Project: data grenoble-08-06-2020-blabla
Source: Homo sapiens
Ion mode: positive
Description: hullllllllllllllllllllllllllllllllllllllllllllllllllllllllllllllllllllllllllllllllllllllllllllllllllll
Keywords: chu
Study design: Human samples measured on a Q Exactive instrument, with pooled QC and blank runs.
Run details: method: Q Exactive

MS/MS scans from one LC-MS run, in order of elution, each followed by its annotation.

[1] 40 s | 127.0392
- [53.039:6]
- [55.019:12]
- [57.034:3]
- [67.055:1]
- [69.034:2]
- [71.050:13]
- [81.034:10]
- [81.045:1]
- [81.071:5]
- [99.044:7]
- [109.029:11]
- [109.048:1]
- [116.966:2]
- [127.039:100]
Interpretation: Ion formula C6H7O3+; adduct and structure open. Confidence 1.00.
Peaks:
m/z 53.039 C4H5+ (loss of C2H2O3)
m/z 55.019 C3H3O+ (loss of C3H4O2)
m/z 57.034 C3H5O+ (loss of C3H2O2)
m/z 69.034 C4H5O+ (loss of C2H2O2)
m/z 71.050 C4H7O+ (loss of C2O2)
m/z 81.034 C5H5O+ (loss of CH2O2)
m/z 99.044 C5H7O2+ (loss of CO)
m/z 109.029 C6H5O2+ (loss of H2O)
m/z 127.039 precursor

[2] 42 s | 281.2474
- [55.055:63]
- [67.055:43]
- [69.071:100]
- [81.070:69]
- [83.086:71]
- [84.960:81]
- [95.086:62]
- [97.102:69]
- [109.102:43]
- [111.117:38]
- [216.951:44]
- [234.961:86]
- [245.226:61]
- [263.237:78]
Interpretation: Ion formula C18H33O2+; adduct and structure open. Confidence 1.00.
Peaks:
m/z 55.055 C4H7+
m/z 67.055 C5H7+
m/z 69.071 C5H9+
m/z 81.070 C6H9+
m/z 83.086 C6H11+ (loss of C12H22O2)
m/z 95.086 C7H11+ (loss of C11H22O2)
m/z 97.102 C7H13+ (loss of C11H20O2)
m/z 109.102 C8H13+ (loss of C10H20O2)
m/z 111.117 C8H15+ (loss of C10H18O2)
m/z 245.226 C18H29+ (loss of 2 H2O)

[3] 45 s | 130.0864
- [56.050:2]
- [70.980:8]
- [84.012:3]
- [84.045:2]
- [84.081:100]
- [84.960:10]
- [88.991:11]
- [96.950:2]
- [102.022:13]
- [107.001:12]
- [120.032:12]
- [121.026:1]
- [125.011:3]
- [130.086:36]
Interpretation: Likely formula C6H11NO2 ([M+H]+, ion C6H12NO2+). Class: Carboxylic acids and derivatives. Confidence 0.97.
Peaks:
m/z 84.081 C5H10N+ (loss of CH2O2)
m/z 130.086 precursor
Ranked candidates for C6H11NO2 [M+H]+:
0.12 Pipecolic acid, O=C(O)C1CCCCN1
0.05 cycloleucine, NC1(C(=O)O)CCCC1
0.03 2-iminohexanoic acid, CCCCC(=N)C(=O)O
0.80 other

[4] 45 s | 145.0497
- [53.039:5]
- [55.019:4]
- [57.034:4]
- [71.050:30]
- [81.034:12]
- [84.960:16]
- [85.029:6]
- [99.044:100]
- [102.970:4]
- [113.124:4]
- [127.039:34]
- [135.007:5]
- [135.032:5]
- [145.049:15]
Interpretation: Ion formula C6H9O4+; adduct and structure open. Confidence 1.00.
Peaks:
m/z 53.039 C4H5+ (loss of C2H4O4)
m/z 57.034 C3H5O+ (loss of C3H4O3)
m/z 71.050 C4H7O+ (loss of C2H2O3)
m/z 81.034 C5H5O+ (loss of CH2O2 + H2O)
m/z 85.029 C4H5O2+ (loss of C2H4O2)
m/z 99.044 C5H7O2+ (loss of CH2O2)
m/z 127.039 C6H7O3+ (loss of H2O)
m/z 145.049 precursor

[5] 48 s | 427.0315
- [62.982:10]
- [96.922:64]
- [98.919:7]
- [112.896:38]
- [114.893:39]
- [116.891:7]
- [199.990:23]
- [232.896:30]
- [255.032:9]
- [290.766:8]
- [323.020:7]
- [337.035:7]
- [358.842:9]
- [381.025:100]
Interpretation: No confident match or formula.

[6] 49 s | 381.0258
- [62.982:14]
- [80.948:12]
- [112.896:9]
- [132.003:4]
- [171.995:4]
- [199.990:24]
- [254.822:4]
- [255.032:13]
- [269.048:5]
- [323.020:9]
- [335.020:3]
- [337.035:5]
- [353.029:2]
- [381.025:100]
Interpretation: No annotation.

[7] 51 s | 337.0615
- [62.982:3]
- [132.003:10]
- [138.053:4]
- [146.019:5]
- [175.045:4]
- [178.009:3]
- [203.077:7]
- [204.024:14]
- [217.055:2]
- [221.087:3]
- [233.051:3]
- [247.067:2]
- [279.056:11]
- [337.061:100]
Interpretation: No annotation.

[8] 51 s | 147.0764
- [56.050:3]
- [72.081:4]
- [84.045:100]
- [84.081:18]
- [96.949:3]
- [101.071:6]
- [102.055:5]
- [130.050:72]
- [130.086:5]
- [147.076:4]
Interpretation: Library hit: Glutamine; C5H10N2O3; [M+H]+; N=C(O)CCC(N)C(=O)O.
Peaks:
m/z 56.050 C3H6N+ (loss of C2H5NO3)
m/z 84.045 C4H6NO+ (loss of CH5NO2)
m/z 101.071 C4H9N2O+ (loss of CH2O2)
m/z 102.055 C4H8NO2+ (loss of CH3NO)
m/z 130.050 C5H8NO3+ (loss of NH3)
m/z 147.076 precursor

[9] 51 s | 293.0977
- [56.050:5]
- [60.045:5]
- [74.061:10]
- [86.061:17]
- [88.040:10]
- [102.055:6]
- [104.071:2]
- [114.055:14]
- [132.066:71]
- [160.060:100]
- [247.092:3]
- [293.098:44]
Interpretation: Level 2: EDTA | C10H16N2O8 | [M+H]+ | O=C(O)CN(CCN(CC(=O)O)CC(=O)O)CC(=O)O Stereochemistry is not determined. Compound class: Carboxylic acids and derivatives.
Peaks:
m/z 56.050 C3H6N+
m/z 60.045 C2H6NO+
m/z 74.061 C3H8NO+
m/z 86.061 C4H8NO+
m/z 88.040 C3H6NO2+
m/z 102.055 C4H8NO2+ (loss of C6H9NO6)
m/z 104.071 C4H10NO2+ (loss of C6H7NO6)
m/z 114.055 C5H8NO2+ (loss of C5H9NO6)
m/z 132.066 C5H10NO3+ (loss of C5H7NO5)
m/z 160.060 C6H10NO4+ from *CCN(CC(=O)O)CC(=O)O
m/z 293.098 precursor

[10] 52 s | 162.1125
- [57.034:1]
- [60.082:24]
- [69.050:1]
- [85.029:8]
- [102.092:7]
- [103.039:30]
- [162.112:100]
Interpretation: Ion formula C7H16NO3+; adduct and structure open. Confidence 1.00.
Peaks:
m/z 60.082 C3H10N+ (loss of C4H6O3)
m/z 85.029 C4H5O2+ (loss of C3H11NO)
m/z 102.092 C5H12NO+ (loss of C2H4O2)
m/z 103.039 C4H7O3+ (loss of C3H9N)
m/z 162.112 precursor

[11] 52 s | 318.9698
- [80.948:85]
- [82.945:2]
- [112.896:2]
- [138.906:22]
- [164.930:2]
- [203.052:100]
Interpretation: No annotation.

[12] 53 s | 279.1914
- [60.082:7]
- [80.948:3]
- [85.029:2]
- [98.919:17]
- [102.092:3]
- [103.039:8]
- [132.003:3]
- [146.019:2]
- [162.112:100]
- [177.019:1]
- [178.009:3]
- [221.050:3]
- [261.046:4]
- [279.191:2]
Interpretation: No annotation.

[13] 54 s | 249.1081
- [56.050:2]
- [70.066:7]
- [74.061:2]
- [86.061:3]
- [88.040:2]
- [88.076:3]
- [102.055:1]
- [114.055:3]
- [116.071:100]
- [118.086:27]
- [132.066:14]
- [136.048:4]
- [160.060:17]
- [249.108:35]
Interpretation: Likely formula C9H16N2O6 ([M+H]+, ion C9H17N2O6+). Class: Carboxylic acids and derivatives. Confidence 0.99.
Peaks:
m/z 70.066 C4H8N+ (loss of C5H9NO6)
m/z 116.071 C5H10NO2+ (loss of C4H7NO4)
m/z 118.086 C5H12NO2+ (loss of C4H5NO4)
m/z 132.066 C5H10NO3+ (loss of C4H7NO3)
m/z 160.060 C6H10NO4+ (loss of C3H7NO2)
m/z 249.108 precursor
Ranked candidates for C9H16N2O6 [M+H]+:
0.49 2-[2-[bis(carboxymethyl)amino]ethyl-methylamino]acetic acid, CN(CCN(CC(=O)O)CC(=O)O)CC(=O)O
0.06 CC(NCCN(CC(=O)O)CC(=O)O)C(=O)O (in silico)
0.45 other

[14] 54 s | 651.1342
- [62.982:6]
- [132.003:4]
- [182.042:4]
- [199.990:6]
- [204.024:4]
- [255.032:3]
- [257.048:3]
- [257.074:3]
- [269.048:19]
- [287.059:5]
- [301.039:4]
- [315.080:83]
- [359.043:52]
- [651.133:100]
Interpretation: Unassigned.

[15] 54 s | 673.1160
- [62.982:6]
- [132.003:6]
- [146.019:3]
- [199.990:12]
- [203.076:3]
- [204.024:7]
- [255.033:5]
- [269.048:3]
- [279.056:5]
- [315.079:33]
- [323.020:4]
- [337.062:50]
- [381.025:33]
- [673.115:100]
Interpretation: Not annotated.

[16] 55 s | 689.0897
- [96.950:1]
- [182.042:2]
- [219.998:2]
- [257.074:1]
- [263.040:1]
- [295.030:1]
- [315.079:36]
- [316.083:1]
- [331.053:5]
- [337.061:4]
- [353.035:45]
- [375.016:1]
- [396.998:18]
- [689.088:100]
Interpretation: Unknown.

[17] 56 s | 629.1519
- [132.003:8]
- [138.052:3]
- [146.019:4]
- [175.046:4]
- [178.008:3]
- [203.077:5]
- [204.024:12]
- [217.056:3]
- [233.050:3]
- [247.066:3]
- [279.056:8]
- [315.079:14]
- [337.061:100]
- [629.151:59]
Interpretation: Not annotated.

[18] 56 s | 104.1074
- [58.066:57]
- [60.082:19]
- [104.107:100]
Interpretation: Ion formula C5H14NO+; adduct and structure open. Class: Organonitrogen compounds. Confidence 1.00.
Peaks:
m/z 58.066 C3H8N+ (loss of C2H6O)
m/z 60.082 C3H10N+ (loss of C2H4O)
m/z 104.107 precursor

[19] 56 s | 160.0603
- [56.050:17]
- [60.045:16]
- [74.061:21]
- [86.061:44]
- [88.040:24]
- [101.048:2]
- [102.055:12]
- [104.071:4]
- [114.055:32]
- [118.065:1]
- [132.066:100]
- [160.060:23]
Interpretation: Ion formula C6H10NO4+; adduct and structure open. Class: Carboxylic acids and derivatives. Possibly formed in the source. Confidence 1.00.
Peaks:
m/z 56.050 C3H6N+ (loss of C3H4O4)
m/z 60.045 C2H6NO+ (loss of C4H4O3)
m/z 74.061 C3H8NO+ (loss of C3H2O3)
m/z 86.061 C4H8NO+ (loss of C2H2O3)
m/z 88.040 C3H6NO2+ (loss of C3H4O2)
m/z 102.055 C4H8NO2+ (loss of C2H2O2)
m/z 114.055 C5H8NO2+ (loss of CH2O2)
m/z 132.066 C5H10NO3+ (loss of CO)
m/z 160.060 precursor

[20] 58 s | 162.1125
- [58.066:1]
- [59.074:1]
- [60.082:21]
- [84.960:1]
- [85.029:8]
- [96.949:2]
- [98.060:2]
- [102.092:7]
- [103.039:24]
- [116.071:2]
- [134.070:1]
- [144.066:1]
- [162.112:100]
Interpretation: Ion formula C7H16NO3+; adduct and structure open. Confidence 1.00.
Peaks:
m/z 60.082 C3H10N+ (loss of C4H6O3)
m/z 85.029 C4H5O2+ (loss of C3H11NO)
m/z 98.060 C5H8NO+ (loss of C2H8O2)
m/z 102.092 C5H12NO+ (loss of C2H4O2)
m/z 103.039 C4H7O3+ (loss of C3H9N)
m/z 116.071 C5H10NO2+ (loss of C2H6O)
m/z 162.112 precursor

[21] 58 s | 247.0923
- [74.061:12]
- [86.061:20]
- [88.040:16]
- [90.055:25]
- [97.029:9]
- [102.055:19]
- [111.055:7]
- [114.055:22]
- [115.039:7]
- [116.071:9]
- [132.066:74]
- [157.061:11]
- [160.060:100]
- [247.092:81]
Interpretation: Ion formula C9H15N2O6+; adduct and structure open. Class: Carboxylic acids and derivatives. Confidence 1.00.
Peaks:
m/z 74.061 C3H8NO+ (loss of C6H7NO5)
m/z 86.061 C4H8NO+ (loss of C5H7NO5)
m/z 88.040 C3H6NO2+ (loss of C6H9NO4)
m/z 90.055 C3H8NO2+ (loss of C6H7NO4)
m/z 97.029 C5H5O2+ (loss of C4H10N2O4)
m/z 102.055 C4H8NO2+ (loss of C5H7NO4)
m/z 111.055 C5H7N2O+ (loss of C4H8O5)
m/z 114.055 C5H8NO2+ (loss of C4H7NO4)
m/z 115.039 C5H7O3+ (loss of C4H8N2O3)
m/z 116.071 C5H10NO2+ (loss of C4H5NO4)
m/z 132.066 C5H10NO3+ (loss of C4H5NO3)
m/z 157.061 C6H9N2O3+ (loss of C3H6O3)
m/z 160.060 C6H10NO4+ (loss of C3H5NO2)
m/z 247.092 precursor
Ranked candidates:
0.17 O=C(O)CN(CO)CCN(CC(=O)O)CC(=O)O as [M+H-H2O]+
0.06 C=[N+](CCN(CC(=O)O)CC(=O)O)CC(=O)O as [M]+
0.77 other

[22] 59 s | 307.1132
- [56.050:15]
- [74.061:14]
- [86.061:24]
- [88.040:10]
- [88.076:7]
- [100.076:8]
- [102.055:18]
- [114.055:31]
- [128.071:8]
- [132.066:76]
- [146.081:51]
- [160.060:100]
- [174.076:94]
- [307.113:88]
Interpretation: Likely formula C11H18N2O8 ([M+H]+, ion C11H19N2O8+). Class: Carboxylic acids and derivatives. Confidence 0.99.
Peaks:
m/z 56.050 C3H6N+
m/z 74.061 C3H8NO+
m/z 86.061 C4H8NO+
m/z 88.040 C3H6NO2+
m/z 88.076 C4H10NO+
m/z 100.076 C5H10NO+
m/z 102.055 C4H8NO2+
m/z 114.055 C5H8NO2+ (loss of C6H11NO6)
m/z 128.071 C6H10NO2+ (loss of C5H9NO6)
m/z 132.066 C5H10NO3+ (loss of C6H9NO5)
m/z 146.081 C6H12NO3+ (loss of C5H7NO5)
m/z 160.060 C6H10NO4+ (loss of C5H9NO4)
m/z 174.076 C7H12NO4+ (loss of C4H7NO4)
m/z 307.113 precursor
Ranked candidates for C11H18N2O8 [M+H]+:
0.14 CC(C(=O)O)N(CCN(CC(=O)O)CC(=O)O)CC(=O)O
0.04 COC(=O)CN(CCN(CC(=O)O)CC(=O)O)CC(=O)O (in silico)
0.03 CC(CN(CC(=O)O)CC(=O)O)N(CC(=O)O)CC(=O)O
0.79 other

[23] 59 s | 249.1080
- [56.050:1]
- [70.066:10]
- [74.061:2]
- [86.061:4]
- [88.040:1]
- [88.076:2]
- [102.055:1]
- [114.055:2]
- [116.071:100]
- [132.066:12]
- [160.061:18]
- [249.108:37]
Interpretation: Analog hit: EDTA | O=C(O)CN(CCN(CC(=O)O)CC(=O)O)CC(=O)O | [M+H]+ | delta -43.9898 | -CO2. That gives C9H16N2O6 ([M+H]+). The scaffold is a hypothesis.
Peaks:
m/z 56.050 C3H6N+ (loss of C6H11NO6)
m/z 70.066 C4H8N+ (loss of C5H9NO6)
m/z 74.061 C3H8NO+ (loss of C6H9NO5)
m/z 86.061 C4H8NO+ (loss of C5H9NO5)
m/z 88.040 C3H6NO2+ (loss of C6H11NO4)
m/z 88.076 C4H10NO+ (loss of C5H7NO5)
m/z 102.055 C4H8NO2+ (loss of C5H9NO4)
m/z 114.055 C5H8NO2+ (loss of C4H9NO4)
m/z 116.071 C5H10NO2+ (loss of C4H7NO4)
m/z 132.066 C5H10NO3+ (loss of C4H7NO3)
m/z 160.061 C6H10NO4+ (loss of C3H7NO2)
m/z 249.108 precursor

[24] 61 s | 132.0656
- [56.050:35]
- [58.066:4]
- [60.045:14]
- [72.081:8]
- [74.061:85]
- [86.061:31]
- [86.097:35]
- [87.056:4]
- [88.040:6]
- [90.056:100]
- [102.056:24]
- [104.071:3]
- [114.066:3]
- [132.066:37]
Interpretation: Likely formula C5H9NO3 ([M+H]+, ion C5H10NO3+). Class: Carboxylic acids and derivatives. Confidence 0.96.
Peaks:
m/z 56.050 C3H6N+ (loss of C2H4O3)
m/z 60.045 C2H6NO+ (loss of C3H4O2)
m/z 74.061 C3H8NO+ (loss of C2H2O2)
m/z 86.061 C4H8NO+ (loss of CH2O2)
m/z 88.040 C3H6NO2+ (loss of C2H4O)
m/z 90.056 C3H8NO2+ (loss of C2H2O)
m/z 102.056 C4H8NO2+ (loss of CH2O)
m/z 132.066 precursor
Ranked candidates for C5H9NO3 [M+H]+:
0.25 N-acetylalanine, CC(=O)NC(C)C(=O)O
0.75 other

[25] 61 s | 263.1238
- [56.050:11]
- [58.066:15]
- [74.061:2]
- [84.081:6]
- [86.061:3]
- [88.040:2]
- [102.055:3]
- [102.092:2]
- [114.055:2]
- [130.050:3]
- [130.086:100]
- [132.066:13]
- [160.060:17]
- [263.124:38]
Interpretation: Likely formula C10H18N2O6 ([M+H]+, ion C10H19N2O6+). Class: Carboxylic acids and derivatives. Confidence 1.00.
Peaks:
m/z 56.050 C3H6N+
m/z 58.066 C3H8N+
m/z 84.081 C5H10N+ (loss of C5H9NO6)
m/z 130.086 C6H12NO2+ (loss of C4H7NO4)
m/z 132.066 C5H10NO3+ (loss of C5H9NO3)
m/z 160.060 C6H10NO4+ (loss of C4H9NO2)
m/z 263.124 precursor
Ranked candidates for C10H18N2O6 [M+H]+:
0.21 2-[2-[bis(carboxymethyl)amino]ethyl-ethylamino]acetic acid, CCN(CCN(CC(=O)O)CC(=O)O)CC(=O)O (in silico)
0.79 other

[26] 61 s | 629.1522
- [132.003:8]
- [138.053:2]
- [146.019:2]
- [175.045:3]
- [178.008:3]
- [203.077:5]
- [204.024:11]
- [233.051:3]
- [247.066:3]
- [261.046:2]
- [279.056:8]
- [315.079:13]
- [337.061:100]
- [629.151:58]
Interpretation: No confident match or formula.

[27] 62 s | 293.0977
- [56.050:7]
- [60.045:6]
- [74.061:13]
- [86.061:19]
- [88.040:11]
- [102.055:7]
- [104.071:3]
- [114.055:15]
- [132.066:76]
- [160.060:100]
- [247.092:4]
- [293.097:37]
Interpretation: C10H16N2O8, seen as [M+H]+. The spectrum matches EDTA, OC(=O)CN(CCN(CC(=O)O)CC(=O)O)CC(=O)O (MSI level 2).
Peaks:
m/z 56.050 C3H6N+
m/z 60.045 C2H6NO+
m/z 74.061 C3H8NO+
m/z 86.061 C4H8NO+
m/z 88.040 C3H6NO2+
m/z 102.055 C4H8NO2+ (loss of C6H9NO6)
m/z 104.071 C4H10NO2+ (loss of C6H7NO6)
m/z 114.055 C5H8NO2+ (loss of C5H9NO6)
m/z 132.066 C5H10NO3+ (loss of C5H7NO5)
m/z 160.060 C6H10NO4+ from *CCN(CC(=O)O)CC(=O)O
m/z 293.097 precursor

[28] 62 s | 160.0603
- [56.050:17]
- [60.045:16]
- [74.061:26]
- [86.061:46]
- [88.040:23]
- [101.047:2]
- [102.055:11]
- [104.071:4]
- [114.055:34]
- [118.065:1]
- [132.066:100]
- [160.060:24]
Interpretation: Ion formula C6H10NO4+; adduct and structure open. Class: Carboxylic acids and derivatives. Possibly formed in the source. Confidence 1.00.
Peaks:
m/z 56.050 C3H6N+ (loss of C3H4O4)
m/z 60.045 C2H6NO+ (loss of C4H4O3)
m/z 74.061 C3H8NO+ (loss of C3H2O3)
m/z 86.061 C4H8NO+ (loss of C2H2O3)
m/z 88.040 C3H6NO2+ (loss of C3H4O2)
m/z 102.055 C4H8NO2+ (loss of C2H2O2)
m/z 104.071 C4H10NO2+ (loss of C2O2)
m/z 114.055 C5H8NO2+ (loss of CH2O2)
m/z 132.066 C5H10NO3+ (loss of CO)
m/z 160.060 precursor

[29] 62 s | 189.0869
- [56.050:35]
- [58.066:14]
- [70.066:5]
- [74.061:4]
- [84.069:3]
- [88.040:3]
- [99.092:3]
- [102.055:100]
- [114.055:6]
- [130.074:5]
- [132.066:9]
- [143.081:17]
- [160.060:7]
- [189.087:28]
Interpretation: Ion formula C7H13N2O4+; adduct and structure open. Class: Carboxylic acids and derivatives. Possibly formed in the source. Confidence 1.00.
Peaks:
m/z 56.050 C3H6N+ (loss of C4H7NO4)
m/z 58.066 C3H8N+ (loss of C4H5NO4)
m/z 70.066 C4H8N+ (loss of C3H5NO4)
m/z 102.055 C4H8NO2+ (loss of C3H5NO2)
m/z 114.055 C5H8NO2+ (loss of C2H5NO2)
m/z 132.066 C5H10NO3+ (loss of C2H3NO)
m/z 143.081 C6H11N2O2+ (loss of CH2O2)
m/z 160.060 C6H10NO4+ (loss of CH3N)
m/z 189.087 precursor

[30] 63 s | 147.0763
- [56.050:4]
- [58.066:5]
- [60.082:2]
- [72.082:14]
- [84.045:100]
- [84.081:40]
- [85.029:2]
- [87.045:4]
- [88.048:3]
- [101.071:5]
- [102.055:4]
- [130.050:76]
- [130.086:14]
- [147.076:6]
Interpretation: Level 2: Glutamine | C5H10N2O3 | [M+H]+ | OC(=N)CCC(N)C(=O)O. Compound class: Carboxylic acids and derivatives.
Peaks:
m/z 56.050 C3H6N+ (loss of C2H5NO3)
m/z 84.045 C4H6NO+ (loss of CH5NO2)
m/z 85.029 C4H5O2+ (loss of CH6N2O)
m/z 101.071 C4H9N2O+ (loss of CH2O2)
m/z 102.055 C4H8NO2+ (loss of CH3NO)
m/z 130.050 C5H8NO3+ (loss of NH3)
m/z 147.076 precursor

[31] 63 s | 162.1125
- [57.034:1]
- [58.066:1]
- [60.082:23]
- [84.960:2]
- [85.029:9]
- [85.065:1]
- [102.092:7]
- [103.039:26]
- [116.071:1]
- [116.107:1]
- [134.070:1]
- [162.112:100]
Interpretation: Ion formula C7H16NO3+; adduct and structure open. Confidence 1.00.
Peaks:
m/z 60.082 C3H10N+ (loss of C4H6O3)
m/z 85.029 C4H5O2+ (loss of C3H11NO)
m/z 85.065 C5H9O+ (loss of C2H7NO2)
m/z 102.092 C5H12NO+ (loss of C2H4O2)
m/z 103.039 C4H7O3+ (loss of C3H9N)
m/z 162.112 precursor

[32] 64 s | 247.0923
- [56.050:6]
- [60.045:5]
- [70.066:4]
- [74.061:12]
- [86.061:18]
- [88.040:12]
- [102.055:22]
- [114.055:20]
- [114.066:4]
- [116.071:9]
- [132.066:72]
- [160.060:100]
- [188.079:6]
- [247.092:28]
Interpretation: Ion formula C9H15N2O6+; adduct and structure open. Class: Carboxylic acids and derivatives. Confidence 1.00.
Peaks:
m/z 56.050 C3H6N+ (loss of C6H9NO6)
m/z 60.045 C2H6NO+ (loss of C7H9NO5)
m/z 74.061 C3H8NO+ (loss of C6H7NO5)
m/z 86.061 C4H8NO+ (loss of C5H7NO5)
m/z 88.040 C3H6NO2+ (loss of C6H9NO4)
m/z 102.055 C4H8NO2+ (loss of C5H7NO4)
m/z 114.055 C5H8NO2+ (loss of C4H7NO4)
m/z 116.071 C5H10NO2+ (loss of C4H5NO4)
m/z 132.066 C5H10NO3+ (loss of C4H5NO3)
m/z 160.060 C6H10NO4+ (loss of C3H5NO2)
m/z 247.092 precursor
Ranked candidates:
0.17 O=C(O)CN(CO)CCN(CC(=O)O)CC(=O)O as [M+H-H2O]+
0.06 C=[N+](CCN(CC(=O)O)CC(=O)O)CC(=O)O as [M]+
0.77 other

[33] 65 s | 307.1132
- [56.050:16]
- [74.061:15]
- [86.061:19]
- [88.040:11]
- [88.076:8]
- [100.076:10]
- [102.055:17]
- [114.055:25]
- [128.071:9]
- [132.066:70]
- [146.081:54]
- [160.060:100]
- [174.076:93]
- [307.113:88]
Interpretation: Likely formula C11H18N2O8 ([M+H]+, ion C11H19N2O8+). Confidence 0.99.
Peaks:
m/z 56.050 C3H6N+
m/z 74.061 C3H8NO+
m/z 86.061 C4H8NO+
m/z 88.040 C3H6NO2+
m/z 88.076 C4H10NO+
m/z 100.076 C5H10NO+
m/z 102.055 C4H8NO2+
m/z 114.055 C5H8NO2+ (loss of C6H11NO6)
m/z 128.071 C6H10NO2+ (loss of C5H9NO6)
m/z 132.066 C5H10NO3+ (loss of C6H9NO5)
m/z 146.081 C6H12NO3+ (loss of C5H7NO5)
m/z 160.060 C6H10NO4+ (loss of C5H9NO4)
m/z 174.076 C7H12NO4+ (loss of C4H7NO4)
m/z 307.113 precursor
Ranked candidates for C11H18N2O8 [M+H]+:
0.14 CC(C(=O)O)N(CCN(CC(=O)O)CC(=O)O)CC(=O)O
0.04 COC(=O)CN(CCN(CC(=O)O)CC(=O)O)CC(=O)O (in silico)
0.03 CC(CN(CC(=O)O)CC(=O)O)N(CC(=O)O)CC(=O)O
0.79 other
